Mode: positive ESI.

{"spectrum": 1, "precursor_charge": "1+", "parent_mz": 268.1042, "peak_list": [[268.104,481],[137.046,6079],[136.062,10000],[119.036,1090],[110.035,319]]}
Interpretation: Peaks explained: 137.046 C5H5N4O+, 136.062 C5H6N5+. Composition C10H14N5O4+; not identified further. It comes off at 45 s.

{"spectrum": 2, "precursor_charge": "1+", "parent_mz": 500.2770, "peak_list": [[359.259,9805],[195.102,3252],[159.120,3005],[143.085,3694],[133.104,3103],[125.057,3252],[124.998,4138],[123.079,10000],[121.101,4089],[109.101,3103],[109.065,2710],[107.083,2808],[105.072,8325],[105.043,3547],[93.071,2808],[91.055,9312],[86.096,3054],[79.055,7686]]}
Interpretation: Fragment formulas: 359.259 C23H35O3+, 121.101 C9H13+, 91.055 C7H7+, 79.055 C6H7+. [M+H]+ of LPE 20:5, C25H42NO7P (rule-based lipid annotation). Double-bond position and branching are not determined. It comes off at 165 s.

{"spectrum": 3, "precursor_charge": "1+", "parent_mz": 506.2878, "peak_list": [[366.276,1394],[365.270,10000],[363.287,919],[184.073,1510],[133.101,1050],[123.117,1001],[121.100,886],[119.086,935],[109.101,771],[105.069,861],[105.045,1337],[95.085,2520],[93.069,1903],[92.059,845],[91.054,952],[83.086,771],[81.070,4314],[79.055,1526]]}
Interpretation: Fragments: 365.270 C22H37O4+, 95.085 C7H11+, 81.070 C6H9+. Composition C24H45NO8P+; not identified further. Class: Glycerophospholipids. It comes off at 177 s.

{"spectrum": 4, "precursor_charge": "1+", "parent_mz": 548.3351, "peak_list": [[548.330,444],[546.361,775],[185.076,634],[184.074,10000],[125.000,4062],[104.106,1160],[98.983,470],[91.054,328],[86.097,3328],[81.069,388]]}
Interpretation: Main product ions: 104.106 C5H14NO+, 86.097 C5H12N+. Composition C27H51NO8P+; not identified further. It comes off at 178 s.

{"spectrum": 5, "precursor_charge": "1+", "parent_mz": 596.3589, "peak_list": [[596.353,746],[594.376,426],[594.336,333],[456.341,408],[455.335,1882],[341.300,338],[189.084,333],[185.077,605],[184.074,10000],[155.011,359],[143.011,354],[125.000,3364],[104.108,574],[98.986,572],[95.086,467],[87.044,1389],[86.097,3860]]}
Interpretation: Main product ions: 455.335 C26H47O6+, 104.108 C5H14NO+, 95.086 C7H11+, 87.044 C4H7O2+, 86.097 C5H12N+. Composition C28H55NO10P+; not identified further. It comes off at 196 s.

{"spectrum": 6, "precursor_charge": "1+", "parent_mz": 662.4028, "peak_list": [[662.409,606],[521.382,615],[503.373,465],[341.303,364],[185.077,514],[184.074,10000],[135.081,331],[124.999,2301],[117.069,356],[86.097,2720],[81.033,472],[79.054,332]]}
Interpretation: Composition C33H61NO10P+; not identified further. Class: Glycerophospholipids. It comes off at 207 s.

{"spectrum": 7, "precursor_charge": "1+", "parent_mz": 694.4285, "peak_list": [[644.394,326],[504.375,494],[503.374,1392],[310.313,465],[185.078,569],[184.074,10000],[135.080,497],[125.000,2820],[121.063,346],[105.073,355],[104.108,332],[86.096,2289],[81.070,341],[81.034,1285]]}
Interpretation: Assigned ions: 503.374 C31H51O5+, 135.080 C9H11O+, 86.096 C5H12N+, 81.034 C5H5O+. Ion C34H65NO11P+; neutral C34H64NO11P, RDBE 4; structure open. It comes off at 207 s.

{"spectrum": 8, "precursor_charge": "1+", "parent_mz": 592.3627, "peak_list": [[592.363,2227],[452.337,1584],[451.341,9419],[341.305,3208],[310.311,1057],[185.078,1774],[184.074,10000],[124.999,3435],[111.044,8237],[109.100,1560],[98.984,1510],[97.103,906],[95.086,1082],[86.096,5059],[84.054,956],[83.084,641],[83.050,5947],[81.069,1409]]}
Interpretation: Composition C29H55NO9P+; not identified further. It comes off at 211 s.

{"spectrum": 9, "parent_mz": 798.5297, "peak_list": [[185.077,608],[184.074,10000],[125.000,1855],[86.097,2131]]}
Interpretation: No annotation. It comes off at 259 s.

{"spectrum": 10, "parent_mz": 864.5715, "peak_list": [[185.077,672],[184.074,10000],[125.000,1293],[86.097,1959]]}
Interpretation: No confident match or formula. It comes off at 285 s.

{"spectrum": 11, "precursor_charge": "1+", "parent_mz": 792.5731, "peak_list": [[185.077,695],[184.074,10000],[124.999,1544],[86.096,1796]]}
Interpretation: [M+H]+ of PC 34:1;O2, C42H82NO10P. It comes off at 286 s.

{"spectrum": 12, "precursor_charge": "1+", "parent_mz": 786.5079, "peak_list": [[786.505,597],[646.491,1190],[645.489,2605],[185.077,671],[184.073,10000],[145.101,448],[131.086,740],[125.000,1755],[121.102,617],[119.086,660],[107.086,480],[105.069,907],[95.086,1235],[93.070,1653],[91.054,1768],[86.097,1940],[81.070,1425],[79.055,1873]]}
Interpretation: Fragment formulas: 645.489 C43H65O4+, 86.097 C5H12N+, 79.055 C6H7+. Precursor ion composition C45H73NO8P+; no structure assigned. It comes off at 297 s.

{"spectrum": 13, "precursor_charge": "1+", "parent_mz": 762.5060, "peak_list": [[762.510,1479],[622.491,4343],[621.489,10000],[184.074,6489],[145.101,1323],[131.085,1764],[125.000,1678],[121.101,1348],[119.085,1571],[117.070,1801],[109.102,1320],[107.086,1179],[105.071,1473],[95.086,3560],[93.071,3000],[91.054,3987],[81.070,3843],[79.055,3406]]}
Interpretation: Composition C43H73NO8P+; not identified further. Class: Glycerophospholipids. It comes off at 309 s.

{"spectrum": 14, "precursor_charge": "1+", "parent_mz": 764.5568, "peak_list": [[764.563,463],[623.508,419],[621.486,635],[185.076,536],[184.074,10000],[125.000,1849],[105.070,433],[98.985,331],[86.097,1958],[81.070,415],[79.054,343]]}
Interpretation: Main product ions: 105.070 C8H9+, 86.097 C5H12N+, 81.070 C6H9+. Lipid: PC O-36:6 (C44H78NO7P, [M+H]+). Sum composition; the individual chains are not resolved. It comes off at 315 s.

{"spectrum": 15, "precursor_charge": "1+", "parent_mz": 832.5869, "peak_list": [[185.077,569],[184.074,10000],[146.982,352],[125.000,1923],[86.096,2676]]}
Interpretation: C48H83NO8P+; most likely C48H82NO8P as [M+H]+. No structure assigned. It comes off at 328 s.

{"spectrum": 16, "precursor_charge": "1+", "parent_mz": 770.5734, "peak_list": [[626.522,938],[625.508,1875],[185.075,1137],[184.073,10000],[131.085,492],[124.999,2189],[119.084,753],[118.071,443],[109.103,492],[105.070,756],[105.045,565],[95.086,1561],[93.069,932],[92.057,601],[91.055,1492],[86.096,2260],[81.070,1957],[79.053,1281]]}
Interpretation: Fragment formulas: 95.086 C7H11+, 86.096 C5H12N+, 81.070 C6H9+. Precursor ion composition C43H81NO8P+; no structure assigned. It comes off at 334 s.

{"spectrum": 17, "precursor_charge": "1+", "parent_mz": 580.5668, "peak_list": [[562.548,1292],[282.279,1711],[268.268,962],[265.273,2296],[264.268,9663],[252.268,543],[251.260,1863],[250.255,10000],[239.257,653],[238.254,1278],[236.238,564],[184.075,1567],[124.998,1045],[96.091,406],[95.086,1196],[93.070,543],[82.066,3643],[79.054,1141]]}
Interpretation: Peaks explained: 264.268 C18H34N+, 82.066 C5H8N+. Level 3: Cer 37:1;O2 | C37H73NO3 | [M+H]+. It comes off at 402 s.

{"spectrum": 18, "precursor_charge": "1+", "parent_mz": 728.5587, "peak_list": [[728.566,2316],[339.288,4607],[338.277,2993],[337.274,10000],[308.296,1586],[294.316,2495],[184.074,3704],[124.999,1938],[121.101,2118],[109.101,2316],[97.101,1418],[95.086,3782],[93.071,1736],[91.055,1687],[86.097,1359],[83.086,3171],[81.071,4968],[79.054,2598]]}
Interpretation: Fragment formulas: 339.288 C21H39O3+, 337.274 C21H37O3+, 81.071 C6H9+. Composition C41H79NO7P+; not identified further. It comes off at 413 s.

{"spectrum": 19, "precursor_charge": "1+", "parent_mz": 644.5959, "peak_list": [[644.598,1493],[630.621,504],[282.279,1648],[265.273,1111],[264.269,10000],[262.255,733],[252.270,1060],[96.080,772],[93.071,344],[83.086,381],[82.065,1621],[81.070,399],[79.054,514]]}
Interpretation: [M+Na]+ of Cer 40:1;O2, C40H79NO3. This ion alone may not settle the call. It comes off at 442 s.

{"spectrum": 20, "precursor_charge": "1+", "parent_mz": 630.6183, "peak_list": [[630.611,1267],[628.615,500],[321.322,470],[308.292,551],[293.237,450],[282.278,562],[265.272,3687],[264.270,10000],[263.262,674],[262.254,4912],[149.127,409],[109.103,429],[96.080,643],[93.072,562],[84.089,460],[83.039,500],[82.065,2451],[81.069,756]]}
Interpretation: Main product ions: 264.270 C18H34N+, 262.254 C18H32N+, 82.065 C5H8N+. ceramide; Cer 42:2;O2; C42H81NO3; [M+H-H2O]+. It comes off at 446 s.

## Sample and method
Mass spectrometer: maXis
Run details: run type: pooled QC
Study: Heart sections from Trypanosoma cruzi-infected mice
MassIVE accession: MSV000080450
